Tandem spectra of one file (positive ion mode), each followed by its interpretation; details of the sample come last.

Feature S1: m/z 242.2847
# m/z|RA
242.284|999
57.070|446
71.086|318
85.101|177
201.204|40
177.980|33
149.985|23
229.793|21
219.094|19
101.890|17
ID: Fragment formulas: 85.101 C6H13+, 71.086 C5H11+, 57.070 C4H9+. Composition C16H36N+; not identified further. Likely class: Organonitrogen compounds. (p = 1.00). Eluted at 7.2 min.

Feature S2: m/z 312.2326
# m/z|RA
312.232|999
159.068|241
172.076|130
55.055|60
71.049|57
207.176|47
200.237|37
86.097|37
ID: Main product ions: 172.076 C11H10NO+, 71.049 C4H7O+, 55.055 C4H7+. Composition C21H30NO+; not identified further. Likely class: Quinolines and derivatives. (p = 0.91). Eluted at 7.2 min.
Structure candidates for C21H29NO [M+H]+, most likely first: 2-(3'-(2'-hexylcyclopropyl)propyl)-4-hydroxyquinoline, CCCCCCC1CC1CCCc1cc(=O)c2ccccc2[nH]1 17%; 7-[(E)-dodec-7-enyl]quinolin-8-ol, CCCCC=CCCCCCCc1ccc2cccnc2c1O 10%; 2-dodec-7-enylquinolin-8-ol, CCCCC=CCCCCCCc1ccc2cccc(O)c2n1 6%; 2-dodec-2-enylquinolin-8-ol, CCCCCCCCCC=CCc1ccc2cccc(O)c2n1 3%; other 64%

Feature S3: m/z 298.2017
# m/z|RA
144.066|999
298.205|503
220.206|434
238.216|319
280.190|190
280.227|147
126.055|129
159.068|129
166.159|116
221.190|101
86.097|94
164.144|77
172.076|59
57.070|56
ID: Unknown. Eluted at 7.2 min.

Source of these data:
Source: Pseudomonas aeruginosa
Mass spectrometer: Q Exactive
Extract: methanol
Health: cystic fibrosis clinical isolate
Strain: isolate VVP6
Medium: Lysogeny Broth (LB)
Material: culture
Title: P aeruginosa specialized metabolome
MassIVE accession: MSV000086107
